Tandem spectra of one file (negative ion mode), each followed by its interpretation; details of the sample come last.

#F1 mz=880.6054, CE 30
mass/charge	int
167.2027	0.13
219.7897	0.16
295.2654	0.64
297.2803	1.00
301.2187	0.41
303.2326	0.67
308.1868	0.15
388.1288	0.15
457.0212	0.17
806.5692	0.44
Lipid: PC 39:5 (C47H84NO8P, [M+CH3COO]-). Elutes at 778 s.
Peak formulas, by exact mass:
  806.5692 C46H81NO8P-
  388.1288 C17H25O8P-•
  308.1868 C17H26NO4-
  303.2326 C20H31O2-
  297.2803 C19H37O2-

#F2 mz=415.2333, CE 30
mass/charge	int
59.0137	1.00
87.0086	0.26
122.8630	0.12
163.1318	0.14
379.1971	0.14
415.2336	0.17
The ion is C21H35O8-. Elutes at 779 s.
Peak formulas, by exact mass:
  415.2336 C21H35O8- (precursor)
  87.0086 C3H3O3-
  59.0137 C2H3O2-

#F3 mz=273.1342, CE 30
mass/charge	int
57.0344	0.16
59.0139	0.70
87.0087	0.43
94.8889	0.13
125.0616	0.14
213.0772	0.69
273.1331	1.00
The ion is C13H21O6-. Elutes at 778 s.
Peak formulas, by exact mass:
  273.1331 C13H21O6- (precursor)
  213.0772 C10H13O5-
  125.0616 C7H9O2-
  87.0087 C3H3O3-
  59.0139 C2H3O2-
  57.0344 C3H5O-

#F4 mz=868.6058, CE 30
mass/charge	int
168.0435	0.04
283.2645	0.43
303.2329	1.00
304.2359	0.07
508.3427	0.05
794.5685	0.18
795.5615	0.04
PC 18:0_20:4, C46H84NO8P, [M+CH3COO]-; phosphatidylcholine by its class-specific fragments. Double-bond positions are not determined. Elutes at 778 s.
Peak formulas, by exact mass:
  794.5685 C45H81NO8P-
  303.2329 C20H31O2-
  283.2645 C18H35O2-
  168.0435 C4H11NO4P-

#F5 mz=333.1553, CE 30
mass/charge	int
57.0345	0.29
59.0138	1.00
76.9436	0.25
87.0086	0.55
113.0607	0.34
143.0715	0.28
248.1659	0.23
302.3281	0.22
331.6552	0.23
The ion is C15H25O8-. Elutes at 778 s.
Peak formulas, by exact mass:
  143.0715 C7H11O3-
  113.0607 C6H9O2-
  87.0086 C3H3O3-
  59.0138 C2H3O2-
  57.0345 C3H5O-

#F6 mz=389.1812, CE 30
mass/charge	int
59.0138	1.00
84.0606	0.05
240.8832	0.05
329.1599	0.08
The ion is C18H29O9-. Elutes at 778 s.
Peak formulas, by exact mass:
  329.1599 C16H25O7-
  59.0138 C2H3O2-

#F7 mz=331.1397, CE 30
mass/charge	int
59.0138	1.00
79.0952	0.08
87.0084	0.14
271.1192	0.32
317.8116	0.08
The ion is C15H23O8-. Elutes at 778 s.
Peak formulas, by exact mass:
  271.1192 C13H19O6-
  87.0084 C3H3O3-
  59.0138 C2H3O2-

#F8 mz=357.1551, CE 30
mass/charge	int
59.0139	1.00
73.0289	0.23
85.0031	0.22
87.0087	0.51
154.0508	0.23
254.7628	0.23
The ion is C17H25O8-. Elutes at 778 s.
Peak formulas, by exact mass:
  87.0087 C3H3O3-
  73.0289 C3H5O2-
  59.0139 C2H3O2-

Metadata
Species: Caenorhabditis elegans
Acquired on: Thermo Orbitrap ID-X Tribrid
Sample metadata: method: negative mode lipidomics, C18; material: whole worms (day 1 adults); medium: NGM plates with OP50, 51 mM NaCl; time: day 1 adult; genotype: wild type; sample source: C.Elegans tissue
Study: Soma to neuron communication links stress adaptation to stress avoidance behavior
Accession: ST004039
